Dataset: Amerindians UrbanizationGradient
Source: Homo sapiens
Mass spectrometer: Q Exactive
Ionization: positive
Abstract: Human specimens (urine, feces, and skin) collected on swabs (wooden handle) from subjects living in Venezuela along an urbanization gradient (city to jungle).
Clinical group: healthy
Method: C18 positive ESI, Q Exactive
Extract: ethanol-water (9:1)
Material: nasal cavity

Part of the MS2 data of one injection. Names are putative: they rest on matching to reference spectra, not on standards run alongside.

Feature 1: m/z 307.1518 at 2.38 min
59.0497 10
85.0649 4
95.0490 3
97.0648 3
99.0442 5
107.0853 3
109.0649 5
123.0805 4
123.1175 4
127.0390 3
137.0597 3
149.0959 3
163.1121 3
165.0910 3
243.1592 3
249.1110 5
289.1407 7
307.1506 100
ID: Ion C15H24NaO5+, likely [M+Na]+ of C15H24O5; structure open. (p = 0.97).
Peaks:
  m/z 307.1506 C15H24NaO5+ (precursor)
  m/z 289.1407 C15H22NaO4+ (loss of H2O)
  m/z 243.1592 C13H23O4+ (loss of C2HNaO)
  m/z 165.0910 C10H13O2+ (loss of C5H11NaO3)
  m/z 163.1121 C11H15O+ (loss of C4H9NaO4)
  m/z 149.0959 C10H13O+ (loss of C5H11NaO4)
  m/z 137.0597 C8H9O2+ (loss of C7H15NaO3)
  m/z 127.0390 C6H7O3+ (loss of C9H17NaO2)
  m/z 123.1175 C9H15+ (loss of C6H9NaO5)
  m/z 123.0805 C8H11O+ (loss of C7H13NaO4)
  m/z 109.0649 C7H9O+ (loss of C8H15NaO4)
  m/z 107.0853 C8H11+
  m/z 99.0442 C5H7O2+
  m/z 97.0648 C6H9O+
  m/z 95.0490 C6H7O+
  m/z 85.0649 C5H9O+
  m/z 59.0497 C3H7O+

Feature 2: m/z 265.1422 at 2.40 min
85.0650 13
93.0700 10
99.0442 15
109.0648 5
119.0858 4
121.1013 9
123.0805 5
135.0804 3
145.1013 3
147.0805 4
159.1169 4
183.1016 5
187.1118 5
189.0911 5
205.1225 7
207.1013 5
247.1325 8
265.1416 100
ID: Unassigned.

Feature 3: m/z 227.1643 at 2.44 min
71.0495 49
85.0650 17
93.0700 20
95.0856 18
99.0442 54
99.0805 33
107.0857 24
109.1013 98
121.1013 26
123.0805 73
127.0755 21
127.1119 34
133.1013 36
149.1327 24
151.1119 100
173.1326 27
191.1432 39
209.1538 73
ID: Level 3: related to the [M+H]+ ion of 7-methylidene-10-oxo-4-propan-2-ylundec-5-enoic acid, C=C(C=CC(CCC(=O)O)C(C)C)CCC(C)=O, with -C2H2 (-26.0157 Da). 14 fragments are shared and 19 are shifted. Formula C13H22O3, [M+H]+. Treat the relationship as a lead only.
Peaks:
  m/z 209.1538 C13H21O2+ (loss of H2O)
  m/z 191.1432 C13H19O+ (loss of 2 H2O)
  m/z 173.1326 C13H17+ (loss of 3 H2O)
  m/z 151.1119 C10H15O+ (loss of C3H8O2)
  m/z 149.1327 C11H17+ (loss of C2H6O3)
  m/z 133.1013 C10H13+ (loss of C3H10O3)
  m/z 127.1119 C8H15O+ (loss of C5H8O2)
  m/z 127.0755 C7H11O2+ (loss of C6H12O)
  m/z 123.0805 C8H11O+ (loss of C5H12O2)
  m/z 109.1013 C8H13+ (loss of C5H10O3)
  m/z 107.0857 C8H11+ (loss of C5H12O3)
  m/z 99.0442 C5H7O2+ (loss of C8H16O)
  m/z 95.0856 C7H11+ (loss of C6H12O3)
  m/z 93.0700 C7H9+ (loss of C6H14O3)
  m/z 85.0650 C5H9O+ (loss of C8H14O2)
  m/z 71.0495 C4H7O+ (loss of C9H16O2)

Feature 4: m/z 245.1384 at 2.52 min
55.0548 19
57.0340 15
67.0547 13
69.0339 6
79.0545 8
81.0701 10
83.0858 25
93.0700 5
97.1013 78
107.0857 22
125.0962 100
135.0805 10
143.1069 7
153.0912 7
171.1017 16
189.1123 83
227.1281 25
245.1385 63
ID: The ion is C12H21O5+. (p = 1.00).
Peaks:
  m/z 245.1385 C12H21O5+ (precursor)
  m/z 227.1281 C12H19O4+ (loss of H2O)
  m/z 189.1123 C9H17O4+ (loss of C3H4O)
  m/z 171.1017 C9H15O3+ (loss of C3H6O2)
  m/z 153.0912 C9H13O2+ (loss of C3H8O3)
  m/z 143.1069 C8H15O2+ (loss of C4H6O3)
  m/z 135.0805 C9H11O+ (loss of C3H10O4)
  m/z 107.0857 C8H11+ (loss of C4H10O5)
  m/z 97.1013 C7H13+ (loss of C5H8O5)
  m/z 93.0700 C7H9+ (loss of C5H12O5)
  m/z 83.0858 C6H11+ (loss of C6H10O5)
  m/z 81.0701 C6H9+ (loss of C6H12O5)
  m/z 79.0545 C6H7+ (loss of C6H14O5)
  m/z 69.0339 C4H5O+ (loss of C8H16O4)
  m/z 67.0547 C5H7+ (loss of C7H14O5)
  m/z 57.0340 C3H5O+ (loss of C9H16O4)
  m/z 55.0548 C4H7+ (loss of C8H14O5)

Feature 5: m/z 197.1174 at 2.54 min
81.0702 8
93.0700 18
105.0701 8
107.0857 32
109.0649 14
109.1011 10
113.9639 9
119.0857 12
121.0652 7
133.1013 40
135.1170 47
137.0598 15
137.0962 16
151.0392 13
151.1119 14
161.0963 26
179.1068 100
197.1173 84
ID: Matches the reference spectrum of Loliolide. Formula C11H16O3, ion [M+H]+, structure CC1(C)CC(O)CC2(C)OC(=O)C=C12. Belongs to Benzofurans.
Peaks:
  m/z 197.1173 C11H17O3+ (precursor)
  m/z 179.1068 C11H15O2+ (loss of H2O)
  m/z 161.0963 C11H13O+ (loss of 2 H2O)
  m/z 151.1119 C10H15O+ (loss of CH2O2)
  m/z 137.0962 C9H13O+ (loss of C2H4O2)
  m/z 137.0598 C8H9O2+ (loss of C3H8O)
  m/z 135.1170 C10H15+ (loss of CH2O3)
  m/z 133.1013 C10H13+ (loss of CH2O2 + H2O)
  m/z 121.0652 C8H9O+ (loss of C3H8O2)
  m/z 119.0857 C9H11+ (loss of C2H6O3)
  m/z 109.1011 C8H13+ (loss of C3H4O3)
  m/z 109.0649 C7H9O+ (loss of C4H8O2)
  m/z 107.0857 C8H11+ (loss of C3H6O3)
  m/z 105.0701 C8H9+ (loss of C3H8O3)
  m/z 93.0700 C7H9+ (loss of C4H8O3)
  m/z 81.0702 C6H9+ (loss of C5H8O3)

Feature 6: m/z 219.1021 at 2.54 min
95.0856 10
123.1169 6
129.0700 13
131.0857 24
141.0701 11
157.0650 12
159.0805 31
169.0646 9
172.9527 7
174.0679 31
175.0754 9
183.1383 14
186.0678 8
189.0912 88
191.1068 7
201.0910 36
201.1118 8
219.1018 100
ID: The ion is C13H15O3+. (p = 1.00).
Peaks:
  m/z 219.1018 C13H15O3+ (precursor)
  m/z 201.0910 C13H13O2+ (loss of H2O)
  m/z 191.1068 C12H15O2+ (loss of CO)
  m/z 189.0912 C12H13O2+ (loss of CH2O)
  m/z 175.0754 C11H11O2+ (loss of C2H4O)
  m/z 174.0679 C11H10O2+•
  m/z 169.0646 C12H9O+ (loss of CH6O2)
  m/z 159.0805 C11H11O+ (loss of C2H4O2)
  m/z 157.0650 C11H9O+ (loss of C2H6O2)
  m/z 141.0701 C11H9+ (loss of C2H6O3)
  m/z 131.0857 C10H11+ (loss of C3H4O3)
  m/z 129.0700 C10H9+ (loss of C3H6O3)
  m/z 95.0856 C7H11+ (loss of C6H4O3)

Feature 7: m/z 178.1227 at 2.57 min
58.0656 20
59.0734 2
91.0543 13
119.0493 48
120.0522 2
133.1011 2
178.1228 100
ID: The ion is C11H16NO+. Class: Benzene and substituted derivatives. (p = 1.00).
Structure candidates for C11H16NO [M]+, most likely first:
  (3-formylphenyl)methyl-trimethylazanium, C[N+](C)(C)Cc1cccc(C=O)c1 (0.31)
  (2-formylphenyl)methyl-trimethylazanium, C[N+](C)(C)Cc1ccccc1C=O (0.27)
  trimethyl(phenacyl)azanium, C[N+](C)(C)CC(=O)c1ccccc1 (0.16)
  (4-formylphenyl)methyl-trimethylazanium, C[N+](C)(C)Cc1ccc(C=O)cc1 (0.04)
  other (0.22)
Peaks:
  m/z 178.1228 C11H16NO+ (precursor)
  m/z 119.0493 C8H7O+ (loss of C3H9N)
  m/z 91.0543 C7H7+ (loss of C4H9NO)
  m/z 58.0656 C3H8N+ (loss of C8H8O)

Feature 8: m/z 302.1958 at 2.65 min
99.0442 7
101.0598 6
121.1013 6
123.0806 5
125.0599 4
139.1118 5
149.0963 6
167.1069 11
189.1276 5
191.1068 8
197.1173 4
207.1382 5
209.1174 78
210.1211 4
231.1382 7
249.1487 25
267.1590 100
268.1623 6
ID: The ion is C15H28NO5+. (p = 1.00).
Peaks:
  m/z 267.1590 C15H23O4+ (loss of H2O + NH3)
  m/z 249.1487 C15H21O3+ (loss of 2 H2O + NH3)
  m/z 231.1382 C15H19O2+ (loss of H9NO3)
  m/z 209.1174 C12H17O3+ (loss of C3H11NO2)
  m/z 207.1382 C13H19O2+ (loss of C2H9NO3)
  m/z 197.1173 C11H17O3+ (loss of C4H11NO2)
  m/z 191.1068 C12H15O2+ (loss of C3H13NO3)
  m/z 189.1276 C13H17O+ (loss of C2H11NO4)
  m/z 167.1069 C10H15O2+ (loss of C5H13NO3)
  m/z 149.0963 C10H13O+ (loss of C5H15NO4)
  m/z 139.1118 C9H15O+ (loss of C6H13NO4)
  m/z 125.0599 C7H9O2+ (loss of C8H19NO3)
  m/z 123.0806 C8H11O+ (loss of C7H17NO4)
  m/z 101.0598 C5H9O2+
  m/z 99.0442 C5H7O2+

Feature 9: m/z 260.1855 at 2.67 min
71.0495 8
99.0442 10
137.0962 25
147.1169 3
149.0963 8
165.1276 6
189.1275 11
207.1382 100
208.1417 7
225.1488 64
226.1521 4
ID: Ion C13H26NO4+, likely [M+NH4]+ of C13H22O4; structure open. (p = 0.99).
Peaks:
  m/z 225.1488 C13H21O3+ (loss of H2O + NH3)
  m/z 207.1382 C13H19O2+ (loss of 2 H2O + NH3)
  m/z 189.1275 C13H17O+ (loss of H9NO3)
  m/z 165.1276 C11H17O+ (loss of C2H9NO3)
  m/z 149.0963 C10H13O+ (loss of C3H13NO3)
  m/z 137.0962 C9H13O+ (loss of C4H13NO3)
  m/z 99.0442 C5H7O2+ (loss of C8H19NO2)
  m/z 71.0495 C4H7O+ (loss of C9H19NO3)

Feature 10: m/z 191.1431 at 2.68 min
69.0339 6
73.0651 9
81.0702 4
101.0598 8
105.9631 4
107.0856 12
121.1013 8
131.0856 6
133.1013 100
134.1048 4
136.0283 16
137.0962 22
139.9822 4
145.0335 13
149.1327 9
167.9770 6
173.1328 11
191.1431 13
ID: The ion is C13H19O+. (p = 1.00).
Peaks:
  m/z 191.1431 C13H19O+ (precursor)
  m/z 173.1328 C13H17+ (loss of H2O)
  m/z 149.1327 C11H17+ (loss of C2H2O)
  m/z 137.0962 C9H13O+ (loss of C4H6)
  m/z 133.1013 C10H13+ (loss of C3H6O)
  m/z 131.0856 C10H11+ (loss of C3H8O)
  m/z 107.0856 C8H11+ (loss of C5H8O)
  m/z 73.0651 C4H9O+ (loss of C9H10)
  m/z 69.0339 C4H5O+ (loss of C9H14)

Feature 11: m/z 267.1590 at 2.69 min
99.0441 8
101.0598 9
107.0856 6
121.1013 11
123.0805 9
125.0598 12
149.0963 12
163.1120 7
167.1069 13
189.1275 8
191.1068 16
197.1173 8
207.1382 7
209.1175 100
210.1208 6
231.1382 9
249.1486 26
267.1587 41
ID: The ion is C15H23O4+. (p = 1.00).
Peaks:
  m/z 267.1587 C15H23O4+ (precursor)
  m/z 249.1486 C15H21O3+ (loss of H2O)
  m/z 231.1382 C15H19O2+ (loss of 2 H2O)
  m/z 209.1175 C12H17O3+ (loss of C3H6O)
  m/z 207.1382 C13H19O2+ (loss of C2H4O2)
  m/z 197.1173 C11H17O3+ (loss of C4H6O)
  m/z 191.1068 C12H15O2+ (loss of C3H8O2)
  m/z 189.1275 C13H17O+ (loss of C2H6O3)
  m/z 167.1069 C10H15O2+ (loss of C5H8O2)
  m/z 163.1120 C11H15O+ (loss of C4H8O3)
  m/z 149.0963 C10H13O+ (loss of C5H10O3)
  m/z 125.0598 C7H9O2+ (loss of C8H14O2)
  m/z 123.0805 C8H11O+ (loss of C7H12O3)
  m/z 107.0856 C8H11+ (loss of C7H12O4)
  m/z 101.0598 C5H9O2+ (loss of C10H14O2)
  m/z 99.0441 C5H7O2+ (loss of C10H16O2)

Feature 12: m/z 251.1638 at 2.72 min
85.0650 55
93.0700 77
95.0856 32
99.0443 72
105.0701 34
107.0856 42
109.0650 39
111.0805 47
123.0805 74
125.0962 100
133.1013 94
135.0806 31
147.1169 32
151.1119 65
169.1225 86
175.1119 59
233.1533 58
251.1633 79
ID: The ion is C15H23O3+. (p = 1.00).
Peaks:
  m/z 251.1633 C15H23O3+ (precursor)
  m/z 233.1533 C15H21O2+ (loss of H2O)
  m/z 175.1119 C12H15O+ (loss of C3H8O2)
  m/z 169.1225 C10H17O2+ (loss of C5H6O)
  m/z 151.1119 C10H15O+ (loss of C5H8O2)
  m/z 147.1169 C11H15+ (loss of C4H8O3)
  m/z 135.0806 C9H11O+ (loss of C6H12O2)
  m/z 133.1013 C10H13+ (loss of C5H10O3)
  m/z 123.0805 C8H11O+ (loss of C7H12O2)
  m/z 111.0805 C7H11O+ (loss of C8H12O2)
  m/z 109.0650 C7H9O+ (loss of C8H14O2)
  m/z 107.0856 C8H11+ (loss of C7H12O3)
  m/z 105.0701 C8H9+ (loss of C7H14O3)
  m/z 99.0443 C5H7O2+ (loss of C10H16O)
  m/z 95.0856 C7H11+ (loss of C8H12O3)
  m/z 93.0700 C7H9+ (loss of C8H14O3)
  m/z 85.0650 C5H9O+ (loss of C10H14O2)

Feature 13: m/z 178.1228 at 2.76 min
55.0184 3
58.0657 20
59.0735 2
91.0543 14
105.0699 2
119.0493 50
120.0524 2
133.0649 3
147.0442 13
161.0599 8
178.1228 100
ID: The ion is C11H16NO+. (p = 1.00).
Structure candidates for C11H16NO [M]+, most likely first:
  (2-formylphenyl)methyl-trimethylazanium, C[N+](C)(C)Cc1ccccc1C=O (0.16)
  trimethyl(phenacyl)azanium, C[N+](C)(C)CC(=O)c1ccccc1 (0.09)
  (3-formylphenyl)methyl-trimethylazanium, C[N+](C)(C)Cc1cccc(C=O)c1 (0.06)
  other (0.69)
Peaks:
  m/z 178.1228 C11H16NO+ (precursor)
  m/z 133.0649 C9H9O+ (loss of C2H7N)
  m/z 119.0493 C8H7O+ (loss of C3H9N)
  m/z 105.0699 C8H9+ (loss of C3H7NO)
  m/z 91.0543 C7H7+ (loss of C4H9NO)
  m/z 58.0657 C3H8N+ (loss of C8H8O)
  m/z 55.0184 C3H3O+ (loss of C8H13N)

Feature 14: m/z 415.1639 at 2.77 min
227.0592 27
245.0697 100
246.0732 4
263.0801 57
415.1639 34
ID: No confident match or formula.

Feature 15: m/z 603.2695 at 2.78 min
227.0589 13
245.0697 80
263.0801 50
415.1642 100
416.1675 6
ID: Not annotated.

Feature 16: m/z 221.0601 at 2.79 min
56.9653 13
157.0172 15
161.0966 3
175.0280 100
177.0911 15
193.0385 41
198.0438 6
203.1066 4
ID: Unknown.

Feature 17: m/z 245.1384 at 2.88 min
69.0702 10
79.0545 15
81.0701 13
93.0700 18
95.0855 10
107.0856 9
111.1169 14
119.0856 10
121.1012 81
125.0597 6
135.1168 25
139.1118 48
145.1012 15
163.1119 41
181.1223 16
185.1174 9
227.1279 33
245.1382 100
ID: The ion is C12H21O5+. (p = 1.00).
Peaks:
  m/z 245.1382 C12H21O5+ (precursor)
  m/z 227.1279 C12H19O4+ (loss of H2O)
  m/z 185.1174 C10H17O3+ (loss of C2H4O2)
  m/z 181.1223 C11H17O2+ (loss of CH2O2 + H2O)
  m/z 163.1119 C11H15O+ (loss of CH6O4)
  m/z 145.1012 C11H13+ (loss of CH8O5)
  m/z 139.1118 C9H15O+ (loss of C3H6O4)
  m/z 135.1168 C10H15+ (loss of C2H6O5)
  m/z 125.0597 C7H9O2+ (loss of C5H12O3)
  m/z 119.0856 C9H11+ (loss of C3H10O5)
  m/z 111.1169 C8H15+ (loss of C4H6O5)
  m/z 107.0856 C8H11+ (loss of C4H10O5)
  m/z 95.0855 C7H11+ (loss of C5H10O5)
  m/z 93.0700 C7H9+ (loss of C5H12O5)
  m/z 81.0701 C6H9+ (loss of C6H12O5)
  m/z 79.0545 C6H7+ (loss of C6H14O5)
  m/z 69.0702 C5H9+ (loss of C7H12O5)

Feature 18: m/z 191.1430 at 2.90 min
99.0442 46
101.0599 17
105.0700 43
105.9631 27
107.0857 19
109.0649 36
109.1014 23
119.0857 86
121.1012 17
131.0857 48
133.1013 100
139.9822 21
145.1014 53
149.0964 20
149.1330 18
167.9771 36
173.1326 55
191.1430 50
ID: The ion is C13H19O+. (p = 1.00).
Peaks:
  m/z 191.1430 C13H19O+ (precursor)
  m/z 173.1326 C13H17+ (loss of H2O)
  m/z 149.1330 C11H17+ (loss of C2H2O)
  m/z 149.0964 C10H13O+ (loss of C3H6)
  m/z 145.1014 C11H13+ (loss of C2H6O)
  m/z 133.1013 C10H13+ (loss of C3H6O)
  m/z 131.0857 C10H11+ (loss of C3H8O)
  m/z 119.0857 C9H11+ (loss of C4H8O)
  m/z 109.1014 C8H13+ (loss of C5H6O)
  m/z 109.0649 C7H9O+ (loss of C6H10)
  m/z 107.0857 C8H11+ (loss of C5H8O)
  m/z 105.0700 C8H9+ (loss of C5H10O)

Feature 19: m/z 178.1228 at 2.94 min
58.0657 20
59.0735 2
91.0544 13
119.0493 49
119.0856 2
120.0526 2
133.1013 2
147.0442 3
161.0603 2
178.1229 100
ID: The ion is C11H16NO+. (p = 1.00).
Structure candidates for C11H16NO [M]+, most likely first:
  (3-formylphenyl)methyl-trimethylazanium, C[N+](C)(C)Cc1cccc(C=O)c1 (0.30)
  (2-formylphenyl)methyl-trimethylazanium, C[N+](C)(C)Cc1ccccc1C=O (0.27)
  trimethyl(phenacyl)azanium, C[N+](C)(C)CC(=O)c1ccccc1 (0.16)
  (4-formylphenyl)methyl-trimethylazanium, C[N+](C)(C)Cc1ccc(C=O)cc1 (0.04)
  other (0.23)
Peaks:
  m/z 178.1229 C11H16NO+ (precursor)
  m/z 133.1013 C10H13+ (loss of CH3NO)
  m/z 119.0493 C8H7O+ (loss of C3H9N)
  m/z 91.0544 C7H7+ (loss of C4H9NO)
  m/z 58.0657 C3H8N+ (loss of C8H8O)

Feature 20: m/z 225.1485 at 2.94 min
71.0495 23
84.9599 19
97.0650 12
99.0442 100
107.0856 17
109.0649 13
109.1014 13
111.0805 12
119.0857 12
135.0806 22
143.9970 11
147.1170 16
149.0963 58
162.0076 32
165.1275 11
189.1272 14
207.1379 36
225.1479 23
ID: The ion is C13H21O3+. (p = 1.00).
Peaks:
  m/z 225.1479 C13H21O3+ (precursor)
  m/z 207.1379 C13H19O2+ (loss of H2O)
  m/z 189.1272 C13H17O+ (loss of 2 H2O)
  m/z 165.1275 C11H17O+ (loss of C2H4O2)
  m/z 149.0963 C10H13O+ (loss of C3H8O2)
  m/z 147.1170 C11H15+ (loss of C2H6O3)
  m/z 135.0806 C9H11O+ (loss of C4H10O2)
  m/z 119.0857 C9H11+ (loss of C4H10O3)
  m/z 111.0805 C7H11O+ (loss of C6H10O2)
  m/z 109.1014 C8H13+ (loss of C5H8O3)
  m/z 109.0649 C7H9O+ (loss of C6H12O2)
  m/z 107.0856 C8H11+ (loss of C5H10O3)
  m/z 99.0442 C5H7O2+ (loss of C8H14O)
  m/z 97.0650 C6H9O+ (loss of C7H12O2)
  m/z 71.0495 C4H7O+ (loss of C9H14O2)

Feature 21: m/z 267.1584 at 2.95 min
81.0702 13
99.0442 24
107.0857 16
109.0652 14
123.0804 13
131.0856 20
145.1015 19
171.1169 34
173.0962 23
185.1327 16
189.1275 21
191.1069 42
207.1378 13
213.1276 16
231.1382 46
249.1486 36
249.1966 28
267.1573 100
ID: No annotation.

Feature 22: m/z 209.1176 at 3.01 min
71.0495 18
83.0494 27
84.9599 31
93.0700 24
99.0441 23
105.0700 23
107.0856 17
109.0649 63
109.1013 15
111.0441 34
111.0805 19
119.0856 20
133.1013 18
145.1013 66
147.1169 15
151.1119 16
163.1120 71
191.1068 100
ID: The ion is C12H17O3+. Possibly formed in the source. (p = 1.00).
Peaks:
  m/z 191.1068 C12H15O2+ (loss of H2O)
  m/z 163.1120 C11H15O+ (loss of CH2O2)
  m/z 151.1119 C10H15O+ (loss of C2H2O2)
  m/z 147.1169 C11H15+ (loss of CH2O3)
  m/z 145.1013 C11H13+ (loss of CH2O2 + H2O)
  m/z 133.1013 C10H13+ (loss of C2H4O3)
  m/z 119.0856 C9H11+ (loss of C3H6O3)
  m/z 111.0805 C7H11O+ (loss of C5H6O2)
  m/z 111.0441 C6H7O2+ (loss of C6H10O)
  m/z 109.1013 C8H13+ (loss of C4H4O3)
  m/z 109.0649 C7H9O+ (loss of C5H8O2)
  m/z 107.0856 C8H11+ (loss of C4H6O3)
  m/z 105.0700 C8H9+ (loss of C4H8O3)
  m/z 99.0441 C5H7O2+ (loss of C7H10O)
  m/z 93.0700 C7H9+ (loss of C5H8O3)
  m/z 83.0494 C5H7O+ (loss of C7H10O2)
  m/z 71.0495 C4H7O+ (loss of C8H10O2)

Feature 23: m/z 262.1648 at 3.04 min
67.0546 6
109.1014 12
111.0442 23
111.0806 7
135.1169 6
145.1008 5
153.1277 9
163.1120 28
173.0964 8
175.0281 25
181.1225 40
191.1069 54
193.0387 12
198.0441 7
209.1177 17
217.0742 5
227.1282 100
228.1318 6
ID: Ion C12H24NO5+, likely [M+NH4]+ of C12H20O5; structure open. (p = 0.96).
Structure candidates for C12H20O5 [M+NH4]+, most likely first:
  4-Oxododecanedioic acid, O=C(O)CCCCCCCC(=O)CCC(=O)O (0.30)
  6-Oxododecanedioic acid, O=C(O)CCCCCC(=O)CCCCC(=O)O (0.04)
  other (0.66)
Peaks:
  m/z 227.1282 C12H19O4+ (loss of H2O + NH3)
  m/z 209.1177 C12H17O3+ (loss of 2 H2O + NH3)
  m/z 191.1069 C12H15O2+ (loss of H9NO3)
  m/z 181.1225 C11H17O2+ (loss of CH7NO3)
  m/z 173.0964 C12H13O+ (loss of H11NO4)
  m/z 163.1120 C11H15O+ (loss of CH9NO4)
  m/z 153.1277 C10H17O+ (loss of C2H7NO4)
  m/z 145.1008 C11H13+ (loss of CH11NO5)
  m/z 135.1169 C10H15+ (loss of C2H9NO5)
  m/z 111.0806 C7H11O+ (loss of C5H13NO4)
  m/z 111.0442 C6H7O2+ (loss of C6H17NO3)
  m/z 109.1014 C8H13+ (loss of C4H11NO5)
  m/z 67.0546 C5H7+ (loss of C7H17NO5)

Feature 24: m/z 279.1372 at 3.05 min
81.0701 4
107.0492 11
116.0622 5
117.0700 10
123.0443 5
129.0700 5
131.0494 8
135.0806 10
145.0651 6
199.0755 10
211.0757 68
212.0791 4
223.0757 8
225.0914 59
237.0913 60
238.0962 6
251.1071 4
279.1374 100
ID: Ion C19H19O2+, likely [M+H]+ of C19H18O2; structure open. (p = 0.90).
Structure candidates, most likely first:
  Oc1ccc2cc1Oc1ccc(cc1)CCC=CC=CC2 as [M+H]+ (0.30)
  Oc1ccc2cc1Oc1ccc(cc1)CCC=CC(O)CC2 as [M+H-H2O]+ (0.05)
  other (0.65)
Peaks:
  m/z 279.1374 C19H19O2+ (precursor)
  m/z 251.1071 C17H15O2+ (loss of C2H4)
  m/z 237.0913 C16H13O2+ (loss of C3H6)
  m/z 225.0914 C15H13O2+ (loss of C4H6)
  m/z 223.0757 C15H11O2+ (loss of C4H8)
  m/z 211.0757 C14H11O2+ (loss of C5H8)
  m/z 199.0755 C13H11O2+ (loss of C6H8)
  m/z 145.0651 C10H9O+ (loss of C9H10O)
  m/z 135.0806 C9H11O+ (loss of C10H8O)
  m/z 131.0494 C9H7O+ (loss of C10H12O)
  m/z 129.0700 C10H9+ (loss of C9H10O2)
  m/z 123.0443 C7H7O2+ (loss of C12H12)
  m/z 117.0700 C9H9+ (loss of C10H10O2)
  m/z 107.0492 C7H7O+ (loss of C12H12O)
  m/z 81.0701 C6H9+ (loss of C13H10O2)

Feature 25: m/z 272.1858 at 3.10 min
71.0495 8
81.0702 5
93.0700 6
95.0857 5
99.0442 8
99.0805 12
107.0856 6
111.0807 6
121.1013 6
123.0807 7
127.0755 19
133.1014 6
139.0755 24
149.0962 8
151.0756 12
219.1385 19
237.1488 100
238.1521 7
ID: Ion C14H26NO4+, likely [M+NH4]+ of C14H22O4; structure open. (p = 0.98).
Structure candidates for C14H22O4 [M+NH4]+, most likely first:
  tetradecane-2,5,8,11-tetrone, CCCC(=O)CCC(=O)CCC(=O)CCC(C)=O (0.15)
  other (0.85)
Peaks:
  m/z 237.1488 C14H21O3+ (loss of H2O + NH3)
  m/z 219.1385 C14H19O2+ (loss of 2 H2O + NH3)
  m/z 149.0962 C10H13O+ (loss of C4H13NO3)
  m/z 139.0755 C8H11O2+ (loss of C6H15NO2)
  m/z 133.1014 C10H13+ (loss of C4H13NO4)
  m/z 127.0755 C7H11O2+ (loss of C7H15NO2)
  m/z 123.0807 C8H11O+ (loss of C6H15NO3)
  m/z 111.0807 C7H11O+ (loss of C7H15NO3)
  m/z 107.0856 C8H11+ (loss of C6H15NO4)
  m/z 99.0805 C6H11O+ (loss of C8H15NO3)
  m/z 99.0442 C5H7O2+ (loss of C9H19NO2)
  m/z 95.0857 C7H11+ (loss of C7H15NO4)
  m/z 93.0700 C7H9+ (loss of C7H17NO4)
  m/z 81.0702 C6H9+ (loss of C8H17NO4)
  m/z 71.0495 C4H7O+

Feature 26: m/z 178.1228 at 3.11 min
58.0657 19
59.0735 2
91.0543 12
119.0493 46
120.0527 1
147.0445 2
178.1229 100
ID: The ion is C11H16NO+. (p = 1.00).
Structure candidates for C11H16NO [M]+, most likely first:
  (2-formylphenyl)methyl-trimethylazanium, C[N+](C)(C)Cc1ccccc1C=O (0.16)
  trimethyl(phenacyl)azanium, C[N+](C)(C)CC(=O)c1ccccc1 (0.09)
  (3-formylphenyl)methyl-trimethylazanium, C[N+](C)(C)Cc1cccc(C=O)c1 (0.06)
  other (0.69)
Peaks:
  m/z 178.1229 C11H16NO+ (precursor)
  m/z 119.0493 C8H7O+ (loss of C3H9N)
  m/z 91.0543 C7H7+ (loss of C4H9NO)
  m/z 58.0657 C3H8N+ (loss of C8H8O)

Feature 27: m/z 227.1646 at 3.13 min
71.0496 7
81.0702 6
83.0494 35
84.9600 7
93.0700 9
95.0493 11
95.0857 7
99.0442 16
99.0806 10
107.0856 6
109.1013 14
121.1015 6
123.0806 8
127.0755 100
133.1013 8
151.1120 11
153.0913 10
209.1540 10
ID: Ion C13H23O3+, likely [M+H]+ of C13H22O3; structure open. (p = 0.97).
Peaks:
  m/z 209.1540 C13H21O2+ (loss of H2O)
  m/z 153.0913 C9H13O2+ (loss of C4H10O)
  m/z 151.1120 C10H15O+ (loss of C3H8O2)
  m/z 133.1013 C10H13+ (loss of C3H10O3)
  m/z 127.0755 C7H11O2+ (loss of C6H12O)
  m/z 123.0806 C8H11O+ (loss of C5H12O2)
  m/z 109.1013 C8H13+ (loss of C5H10O3)
  m/z 107.0856 C8H11+ (loss of C5H12O3)
  m/z 99.0806 C6H11O+ (loss of C7H12O2)
  m/z 99.0442 C5H7O2+ (loss of C8H16O)
  m/z 95.0857 C7H11+ (loss of C6H12O3)
  m/z 95.0493 C6H7O+ (loss of C7H16O2)
  m/z 93.0700 C7H9+ (loss of C6H14O3)
  m/z 83.0494 C5H7O+ (loss of C8H16O2)
  m/z 81.0702 C6H9+ (loss of C7H14O3)
  m/z 71.0496 C4H7O+ (loss of C9H16O2)

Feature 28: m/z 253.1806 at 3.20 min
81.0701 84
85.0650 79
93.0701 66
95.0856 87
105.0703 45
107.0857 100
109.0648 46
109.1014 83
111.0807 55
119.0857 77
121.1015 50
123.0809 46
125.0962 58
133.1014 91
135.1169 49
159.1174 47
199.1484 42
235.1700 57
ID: [M+H]+ of C15H24O3. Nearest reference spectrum 7-methylidene-10-oxo-4-propan-2-ylundec-5-enoic acid, C=C(C=CC(CCC(=O)O)C(C)C)CCC(C)=O; the fit is partial, so an isomer is as likely. Could also be Walleminone (C=C1CC(O)C(O)C(C)C(=O)CC2C1CC2(C)C). (Lipids and lipid-like molecules > Fatty Acyls).
Peaks:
  m/z 235.1700 C15H23O2+ (loss of H2O)
  m/z 199.1484 C15H19+ (loss of 3 H2O)
  m/z 159.1174 C12H15+ (loss of C3H10O3)
  m/z 135.1169 C10H15+ (loss of C5H10O3)
  m/z 133.1014 C10H13+ (loss of C5H12O3)
  m/z 123.0809 C8H11O+ (loss of C7H14O2)
  m/z 119.0857 C9H11+ (loss of C6H14O3)
  m/z 109.1014 C8H13+ (loss of C7H12O3)
  m/z 109.0648 C7H9O+ (loss of C8H16O2)
  m/z 107.0857 C8H11+ (loss of C7H14O3)
  m/z 105.0703 C8H9+ (loss of C7H16O3)
  m/z 95.0856 C7H11+ (loss of C8H14O3)
  m/z 93.0701 C7H9+ (loss of C8H16O3)
  m/z 85.0650 C5H9O+ (loss of C10H16O2)
  m/z 81.0701 C6H9+ (loss of C9H16O3)

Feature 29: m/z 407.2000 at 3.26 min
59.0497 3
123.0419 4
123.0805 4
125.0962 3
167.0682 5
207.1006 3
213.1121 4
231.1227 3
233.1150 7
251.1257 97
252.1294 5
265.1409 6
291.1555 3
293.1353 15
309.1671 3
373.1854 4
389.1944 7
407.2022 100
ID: No confident match or formula.
